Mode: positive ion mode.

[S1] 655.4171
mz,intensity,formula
655.4182,100,C37H60NaO8+ (precursor)
537.3548,23,C32H50NaO5+
141.0522,12,C5H10NaO3+
419.2923,6,C27H40NaO2+
538.3587,4,
95.0855,2,C7H11+
109.1013,1,C8H13+
81.0701,1,C6H9+
159.1171,1,
420.2960,1,
123.1170,1,
121.1010,1,
183.0633,1,
145.1012,1,
185.1323,1,
133.1009,1,
107.0856,1,
173.1325,1,
171.1173,1,
Interpretation: Likely formula C37H60O8 ([M+Na]+, ion C37H60NaO8+). Likely class: Prenol lipids. RT = 5.4 min

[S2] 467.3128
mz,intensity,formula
407.2923,100,C26H40NaO2+ (loss of C2H4O2)
467.3134,61,C28H44NaO4+ (precursor)
408.2953,11,
425.3030,3,
426.3060,2,
Interpretation: Likely formula C28H44O4 ([M+Na]+, ion C28H44NaO4+). RT = 5.4 min

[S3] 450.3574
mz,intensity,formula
397.3104,100,C27H41O2+ (loss of 2 H2O + NH3)
369.3159,41,C26H41O+ (loss of CH7NO3)
415.3204,36,C27H43O3+ (loss of H2O + NH3)
177.1638,25,C13H21+
205.1950,23,C15H25+
95.0855,21,C7H11+
109.1013,20,C8H13+
351.3050,17,C26H39+ (loss of CH9NO4)
191.1431,17,C13H19O+
219.1379,14,C14H19O2+
151.1480,13,C11H19+
81.0700,13,C6H9+
245.1543,13,C16H21O2+
123.1168,12,C9H15+
147.1167,12,C11H15+
203.1797,11,C15H23+
217.1586,11,C15H21O+
398.3126,10,
113.0961,9,C7H13O+
217.1233,9,
163.1483,9,C12H19+
83.0858,8,C6H11+
85.0649,8,C5H9O+
121.1010,8,C9H13+
259.1692,7,
203.1431,7,C14H19O+
135.1169,7,C10H15+
137.1326,7,C10H17+
Interpretation: Best ion formula, uncertain: C27H48NO4+. RT = 5.4 min

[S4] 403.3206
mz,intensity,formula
385.3100,100,C26H41O2+ (loss of H2O)
95.0854,50,C7H11+
109.1011,39,C8H13+
367.2995,36,C26H39O+ (loss of 2 H2O)
147.0805,31,C10H11O+
205.1949,28,C15H25+
123.1167,26,C9H15+
163.0753,25,C10H11O2+
81.0700,24,C6H9+
151.1481,21,C11H19+
177.1637,20,C13H21+
83.0856,19,C6H11+
137.1325,16,C10H17+
161.0961,14,C11H13O+
386.3134,14,
148.0754,13,
69.0701,13,C5H9+
121.1011,12,C9H13+
163.1481,12,C12H19+
137.0598,12,C8H9O2+
215.1430,11,C15H19O+
107.0854,11,C8H11+
149.1325,11,C11H17+
135.1167,10,C10H15+
123.0804,10,C8H11O+
97.1011,10,C7H13+
245.2259,10,C18H29+
189.1274,10,C13H17O+
Interpretation: Composition C26H43O3+; not identified further. RT = 5.4 min

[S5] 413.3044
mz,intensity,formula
413.3046,100,C27H41O3+ (precursor)
395.2943,33,C27H39O2+ (loss of H2O)
191.1066,27,C12H15O2+
177.0910,24,C11H13O2+
95.0855,24,C7H11+
203.1065,22,C13H15O2+
217.1224,22,C14H17O2+
257.1534,21,C17H21O2+
109.1011,19,C8H13+
243.1377,16,C16H19O2+
123.1168,14,C9H15+
81.0700,12,C6H9+
163.1481,12,C12H19+
177.1638,10,C13H21+
215.1069,9,C14H15O2+
151.1482,9,C11H19+
83.0856,9,C6H11+
137.1324,8,C10H17+
231.1381,8,C15H19O2+
229.1223,8,C15H17O2+
205.1950,8,C15H25+
107.0854,7,C8H11+
203.1795,7,C15H23+
245.1534,7,C16H21O2+
121.1011,7,C9H13+
201.0909,6,C13H13O2+
271.1693,6,C18H23O2+
133.1011,6,C10H13+
Interpretation: Composition C27H41O3+; not identified further. RT = 5.5 min

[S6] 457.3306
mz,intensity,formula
177.0909,100,C11H13O2+
379.2994,68,C27H39O+ (loss of C2H6O3)
397.3101,43,C27H41O2+ (loss of C2H4O2)
95.0855,38,C7H11+
109.1012,30,C8H13+
177.1637,26,C13H21+
205.1951,23,C15H25+
159.0804,20,C11H11O+
163.1481,19,C12H19+
81.0700,19,C6H9+
227.1430,18,C16H19O+
123.1167,16,C9H15+
209.1322,16,C16H17+
83.0856,15,C6H11+
127.0753,15,C7H11O2+
173.0961,15,C12H13O+
151.1481,14,C11H19+
159.1167,13,C12H15+
187.1116,12,C13H15O+
201.1272,12,C14H17O+
145.1011,12,C11H13+
107.0854,11,C8H11+
121.1011,11,C9H13+
119.0855,10,C9H11+
189.1636,10,C14H21+
133.1010,10,C10H13+
339.2678,10,C24H35O+
149.1325,9,C11H17+
Interpretation: Composition C29H45O4+; not identified further. Likely class: Prenol lipids. RT = 5.5 min.
Possible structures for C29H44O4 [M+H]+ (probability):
  CCC1(C)CCCC2(C)C1CCC1(C)C2CC(OC(C)=O)C23CC(O)C2C(C(C)=O)=CCC13, p=10%
  other, p=90%

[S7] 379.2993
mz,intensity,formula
379.2994,100,C27H39O+ (precursor)
159.0804,62,C11H11O+
173.0960,26,C12H13O+
95.0854,24,C7H11+
209.1324,23,C16H17+
109.1011,19,C8H13+
227.1430,18,C16H19O+
187.1117,15,C13H15O+
161.0960,14,C11H13O+
201.1272,12,C14H17O+
81.0699,12,C6H9+
143.0854,11,C11H11+
183.1167,11,C14H15+
123.1167,11,C9H15+
83.0856,11,C6H11+
171.1167,10,C13H15+
213.1274,9,C15H17O+
145.1012,9,C11H13+
361.2873,7,C27H37+ (loss of H2O)
197.1325,7,C15H17+
151.1483,7,C11H19+
205.1950,7,C15H25+
69.0701,7,C5H9+
137.1322,7,C10H17+
169.1008,6,C13H13+
191.1792,6,C14H23+
121.1010,6,C9H13+
185.1325,6,C14H17+
Interpretation: Best ion formula, uncertain: C27H39O+. Co-elutes with S6, which gives this ion as a fragment: possibly formed in the source. RT = 5.5 min

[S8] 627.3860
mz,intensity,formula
627.3867,100,C35H56NaO8+ (precursor)
391.2974,30,C26H40NaO+
509.3224,28,C30H46NaO5+
126.0220,14,
465.3345,12,C29H46NaO3+
495.3071,9,C29H44NaO5+
165.0906,8,C10H13O2+
205.1950,8,C15H25+
435.2871,8,C27H40NaO3+
272.0949,7,
109.1012,7,C8H13+
95.0855,7,C7H11+
141.0521,6,C5H10NaO3+
290.1050,6,
308.1140,5,
392.2996,5,
105.0700,4,C8H9+
149.1322,4,C11H17+
119.0856,3,C9H11+
510.3260,3,
123.1168,2,C9H15+
97.0262,2,C3H6NaO2+
451.3167,2,C28H44NaO3+
81.0698,2,C6H9+
147.0806,2,C10H11O+
59.0608,2,
121.1011,2,C9H13+
497.3236,2,C29H46NaO5+
Interpretation: Likely formula C35H56O8 ([M+Na]+, ion C35H56NaO8+). Likely class: Steroids and steroid derivatives. RT = 5.5 min

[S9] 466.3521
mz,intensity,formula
389.3048,100,C25H41O3+ (loss of C2H7NO2)
205.1950,98,C15H25+
315.2678,72,C22H35O+
177.1637,49,C13H21+
95.0854,32,C7H11+
109.1011,26,C8H13+
123.1167,17,C9H15+
271.2415,17,C20H31+
135.1166,16,C10H15+
121.1011,16,C9H13+
273.2570,15,C20H33+
297.2570,15,
189.1637,15,C14H21+
163.1480,15,C12H19+
371.2932,14,C25H39O2+ (loss of C2H9NO3)
149.1324,14,C11H17+
81.0700,13,C6H9+
133.1011,13,C10H13+
107.0854,13,C8H11+
329.2832,12,C23H37O+
119.0855,12,C9H11+
151.1480,12,C11H19+
390.3083,11,
147.1168,11,C11H15+
83.0856,10,C6H11+
353.2833,10,C25H37O+
137.1325,10,C10H17+
95.0490,10,C6H7O+
Interpretation: Composition C27H48NO5+; not identified further. Likely class: Prenol lipids. RT = 5.5 min

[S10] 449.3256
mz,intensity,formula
205.1951,100,C15H25+
315.2680,65,C22H35O+
95.0855,61,C7H11+
389.3048,47,C25H41O3+ (loss of C2H4O2)
109.1012,44,C8H13+
177.1637,37,C13H21+
81.0700,27,C6H9+
123.1167,27,C9H15+
121.1011,26,C9H13+
135.1169,24,C10H15+
151.1481,23,C11H19+
163.1483,21,C12H19+
149.1325,20,C11H17+
371.2936,20,C25H39O2+ (loss of C2H6O3)
107.0854,19,C8H11+
271.2418,19,C20H31+
329.2829,19,C23H37O+
119.0857,18,C9H11+
137.1325,18,C10H17+
83.0856,18,C6H11+
147.1167,17,C11H15+
133.1010,17,C10H13+
347.2937,16,C23H39O2+
173.1325,15,C13H17+
189.1638,15,C14H21+
159.1168,15,C12H15+
311.2730,13,C23H35+
353.2833,13,C25H37O+ (loss of C2H8O4)
Interpretation: Composition C27H45O5+; not identified further. RT = 5.5 min

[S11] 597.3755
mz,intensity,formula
597.3764,100,C34H54NaO7+ (precursor)
479.3132,13,C29H44NaO4+
141.0522,5,C5H10NaO3+
419.2926,2,C27H40NaO2+
480.3166,2,
95.0855,1,C7H11+
140.0681,1,
109.1012,1,C8H13+
81.0700,1,C6H9+
107.0852,1,C8H11+
69.0701,1,C5H9+
Interpretation: Likely formula C34H54O7 ([M+Na]+, ion C34H54NaO7+). RT = 5.5 min.
Possible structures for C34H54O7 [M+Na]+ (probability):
  CCC(O)CC(=O)OC1CC2C3(C)CCC4C(C)(CC)CCCC4(C)C3CC(OC(C)=O)C2(C)C(C=O)C1C(C)=O, p=17%
  CCOC1CC2C3(C)CCC4C(C)(CC)CCCC4(C)C3CC(OC(=O)CC(O)CC)C2(C)C2=C1C(C)(O)OC2=O, p=6%
  other, p=77%

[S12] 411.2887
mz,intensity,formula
393.2770,100,C27H37O2+ (loss of H2O)
177.1637,94,C13H21+
95.0855,83,C7H11+
205.1949,81,C15H25+
191.1066,61,C12H15O2+
241.1221,57,C16H17O2+
109.1012,55,C8H13+
173.0960,48,C12H13O+
143.0855,44,C11H11+
112.9998,40,
365.2834,38,C26H37O+ (loss of CH2O2)
81.0700,37,C6H9+
163.1481,37,C12H19+
83.0856,36,C6H11+
121.1011,34,C9H13+
123.1168,34,C9H15+
171.1166,33,C13H15+
119.0854,33,C9H11+
175.0752,32,C11H11O2+
157.1013,31,C12H13+
199.1116,30,C14H15O+
213.1270,30,C15H17O+
107.0855,27,C8H11+
135.1168,26,C10H15+
145.1010,25,C11H13+
159.0805,24,C11H11O+
245.2260,24,C18H29+
189.1636,23,C14H21+
Interpretation: Composition C27H39O3+; not identified further. RT = 5.5 min

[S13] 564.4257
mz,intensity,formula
369.3152,100,C26H41O+
177.1637,30,C13H21+
351.3047,17,
370.3185,13,
95.0855,12,C7H11+
173.1325,10,C13H17+
217.1587,9,C15H21O+
109.1011,8,C8H13+
203.1795,8,C15H23+
101.0597,7,C5H9O2+
125.0961,7,C8H13O+
123.1167,6,C9H15+
81.0700,6,C6H9+
231.1742,6,C16H23O+
189.1637,6,C14H21+
121.1011,5,C9H13+
107.0853,5,C8H11+
151.1481,5,C11H19+
165.1272,5,C11H17O+
159.1168,5,C12H15+
191.1427,5,C13H19O+
187.1481,4,C14H19+
147.1168,4,C11H15+
163.1482,4,C12H19+
219.1744,4,C15H23O+
311.2726,4,
137.1324,4,
205.1589,4,
Interpretation: Likely formula C33H54O6 ([M+NH4]+, ion C33H58NO6+). RT = 5.5 min

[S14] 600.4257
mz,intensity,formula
482.3627,100,C31H48NO3+
600.4263,38,C36H58NO6+ (precursor)
114.0550,25,C5H8NO2+
210.1125,21,C11H16NO3+
483.3659,13,
156.0655,13,C7H10NO3+
351.3049,12,C26H39+
205.1952,8,C15H25+
337.2884,7,C25H37+
109.1012,6,C8H13+
95.0855,6,C7H11+
264.1592,4,C15H22NO3+
123.1167,4,C9H15+
86.0602,4,
133.1011,4,
132.0655,4,
262.1436,3,
84.0445,3,
276.1585,3,
81.0699,3,
145.1012,3,
107.0853,3,
112.0755,3,
110.0598,2,
149.1326,2,
121.1010,2,
369.3145,2,
177.1639,2,
Interpretation: Composition C36H58NO6+; not identified further. RT = 5.6 min

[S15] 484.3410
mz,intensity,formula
392.2946,100,C27H38NO+ (loss of C3H8O3)
136.0757,69,C8H10NO+
466.3313,39,C30H44NO3+ (loss of H2O)
452.3165,30,C29H42NO3+ (loss of CH4O)
95.0855,30,C7H11+
240.1382,29,C16H18NO+
177.1638,25,C13H21+
484.3422,23,C30H46NO4+ (precursor)
242.1539,23,C16H20NO+
226.1228,23,C15H16NO+
154.0862,22,C8H12NO2+
203.1794,21,C15H23+
214.1226,21,C14H16NO+
172.0757,19,C11H10NO+
109.1012,18,C8H13+
163.1480,17,C12H19+
228.1383,16,C15H18NO+
254.1537,15,C17H20NO+
189.1637,14,C14H21+
191.1792,13,C14H23+
424.3207,13,C28H42NO2+ (loss of C2H4O2)
393.2986,12,
81.0700,12,C6H9+
205.1947,12,C15H25+
260.1284,11,C15H18NO3+
188.1069,11,C12H14NO+
202.1227,11,C13H16NO+
124.0757,11,C7H10NO+
Interpretation: Composition C30H46NO4+; not identified further. RT = 5.6 min

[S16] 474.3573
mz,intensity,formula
397.3098,100,C27H41O2+ (loss of C2H7NO2)
379.2993,48,C27H39O+ (loss of C2H9NO3)
95.0854,17,C7H11+
205.1949,17,C15H25+
173.0960,13,C12H13O+
398.3132,12,
109.1011,12,C8H13+
151.1480,10,C11H19+
171.1166,10,C13H15+
177.1636,9,C13H21+
81.0699,8,C6H9+
123.1167,8,C9H15+
161.0960,8,C11H13O+
147.0803,7,C10H11O+
245.1532,7,C16H21O2+
137.1323,7,C10H17+
159.1167,6,C12H15+
227.1429,6,C16H19O+
83.0855,6,C6H11+
201.1271,6,C14H17O+
380.3027,6,
185.1322,5,C14H17+
163.1481,5,C12H19+
247.1689,5,C16H23O2+
135.1167,5,C10H15+
145.1010,5,C11H13+
121.1009,5,C9H13+
187.1115,5,C13H15O+
Interpretation: Likely formula C29H44O4 ([M+NH4]+, ion C29H48NO4+). RT = 5.6 min.
Possible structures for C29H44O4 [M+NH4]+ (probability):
  CCC1(C)CCCC2(C)C1CCC1(C)C2CC(OC(C)=O)C23CC(O)C2C(C(C)=O)=CCC13, p=11%
  other, p=89%

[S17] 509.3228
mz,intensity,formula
509.3235,100,C30H46NaO5+ (precursor)
449.3023,44,C28H42NaO3+ (loss of C2H4O2)
367.2994,15,C26H39O+
95.0854,15,C7H11+
109.1011,11,C8H13+
177.1637,10,C13H21+
215.1431,10,C15H19O+
189.1273,9,C13H17O+
147.0803,9,C10H11O+
217.1587,8,C15H21O+
123.1167,7,C9H15+
81.0700,7,C6H9+
201.1272,7,C14H17O+
203.1431,7,C14H19O+
161.0960,7,C11H13O+
111.0804,6,C7H11O+
163.1480,6,C12H19+
189.1635,6,C14H21+
119.0855,5,C9H11+
151.1480,5,C11H19+
145.1010,5,C11H13+
385.3102,5,C26H41O2+
159.1168,5,C12H15+
121.1011,5,C9H13+
135.1167,5,C10H15+
123.0803,5,C8H11O+
137.1324,5,C10H17+
205.1950,5,C15H25+
Interpretation: Likely formula C30H46O5 ([M+Na]+, ion C30H46NaO5+). RT = 5.6 min

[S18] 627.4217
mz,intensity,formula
627.4231,100,C36H60NaO7+ (precursor)
509.3591,16,C31H50NaO4+
141.0521,14,C5H10NaO3+
510.3625,3,
491.3617,2,
492.3670,2,
95.0855,2,C7H11+
391.2976,1,C26H40NaO+
109.1008,1,C8H13+
119.0853,1,C9H11+
135.1169,1,
81.0700,1,
113.0707,1,
Interpretation: Likely formula C36H60O7 ([M+Na]+, ion C36H60NaO7+). Likely class: Prenol lipids. RT = 5.6 min

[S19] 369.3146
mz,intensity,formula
369.3154,100,C26H41O+ (precursor)
95.0854,45,C7H11+
109.1011,32,C8H13+
351.3048,26,C26H39+ (loss of H2O)
81.0700,23,C6H9+
121.1011,22,C9H13+
231.1744,20,C16H23O+
177.1638,20,C13H21+
107.0854,20,C8H11+
123.1166,20,C9H15+
135.1167,18,C10H15+
173.1324,17,C13H17+
133.1011,16,C10H13+
119.0853,15,C9H11+
83.0854,15,C6H11+
187.1484,14,C14H19+
217.1590,14,C15H21O+
147.1167,13,C11H15+
149.1325,13,C11H17+
161.1322,12,C12H17+
163.1482,12,C12H19+
165.1275,12,C11H17O+
137.1322,12,C10H17+
123.0805,11,C8H11O+
159.1170,11,C12H15+
69.0702,11,C5H9+
175.1483,11,C13H19+
205.1950,11,C15H25+
Interpretation: Composition C26H41O+; not identified further. Co-elutes with S13, which gives this ion as a fragment: possibly formed in the source. RT = 5.6 min

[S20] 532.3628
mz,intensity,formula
395.2945,100,C27H39O2+
175.0753,55,C11H11O2+
189.0909,33,C12H13O2+
95.0855,22,C7H11+
109.1011,19,C8H13+
205.1950,17,C15H25+
231.1378,17,C15H19O2+
123.1167,17,C9H15+
151.1481,16,C11H19+
396.2979,13,
245.1533,12,C16H21O2+
137.1324,12,C10H17+
81.0700,10,C6H9+
203.1066,10,C13H15O2+
217.1223,10,C14H17O2+
257.1534,8,C17H21O2+
271.1688,7,C18H23O2+
215.1068,6,C14H15O2+
285.1843,6,C19H25O2+
243.1377,5,C16H19O2+
325.2158,5,C22H29O2+
157.1012,5,C12H13+
171.1168,5,C13H15+
201.0907,4,C13H13O2+
299.2002,4,C20H27O2+
83.0856,4,C6H11+
229.1223,4,
311.1998,4,
Interpretation: Likely formula C31H46O6 ([M+NH4]+, ion C31H50NO6+). RT = 5.6 min

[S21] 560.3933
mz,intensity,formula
397.3098,100,C27H41O2+
379.2991,27,C27H39O+
395.2942,18,C27H39O2+
205.1950,17,C15H25+
95.0854,16,C7H11+
560.3942,12,C33H54NO6+ (precursor)
109.1011,12,C8H13+
173.0960,11,C12H13O+
515.3726,11,C32H51O5+ (loss of CH3NO)
398.3134,10,
123.1168,10,C9H15+
151.1481,9,C11H19+
492.4042,8,
175.0753,8,C11H11O2+
137.1324,7,C10H17+
81.0699,6,C6H9+
189.0908,6,C12H13O2+
125.0598,6,C7H9O2+
121.1010,6,C9H13+
145.1012,5,C11H13+
163.1477,5,C12H19+
245.1534,5,C16H21O2+
187.1112,5,C13H15O+
171.1165,5,C13H15+
227.1431,5,C16H19O+
149.1323,5,C11H17+
147.0801,5,C10H11O+
177.1635,5,C13H21+
Interpretation: Likely formula C33H50O6 ([M+NH4]+, ion C33H54NO6+). RT = 5.6 min

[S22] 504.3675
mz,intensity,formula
427.3203,100,C28H43O3+ (loss of C2H7NO2)
367.2997,100,C26H39O+
413.3038,42,C27H41O3+ (loss of C3H9NO2)
95.0854,38,C7H11+
109.1012,31,C8H13+
177.1637,31,C13H21+
201.1274,29,C14H17O+
89.0596,29,
73.0286,26,C3H5O2+
385.3106,26,C26H41O2+
123.1169,24,C9H15+
189.1275,23,C13H17O+
189.1634,23,C14H21+
215.1431,22,C15H19O+
203.1430,20,C14H19O+
151.1484,19,C11H19+
205.1949,18,C15H25+
81.0699,18,C6H9+
163.1487,17,C12H19+
428.3240,17,
133.0859,17,
245.2254,16,C18H29+
107.0854,16,C8H11+
217.1594,16,C15H21O+
149.0960,15,C10H13O+
161.0962,15,C11H13O+
147.0803,15,C10H11O+
229.1586,14,C16H21O+
Interpretation: Likely formula C30H46O5 ([M+NH4]+, ion C30H50NO5+). RT = 5.6 min

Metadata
Source given for the study: environmental samples
Mass spectrometer: Q Exactive
Preparation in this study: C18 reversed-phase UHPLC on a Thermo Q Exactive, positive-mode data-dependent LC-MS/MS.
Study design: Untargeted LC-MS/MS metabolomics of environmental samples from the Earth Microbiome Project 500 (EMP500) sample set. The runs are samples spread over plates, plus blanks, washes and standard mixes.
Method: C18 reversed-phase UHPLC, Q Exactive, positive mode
Data set: EMP 500 Metabolomics
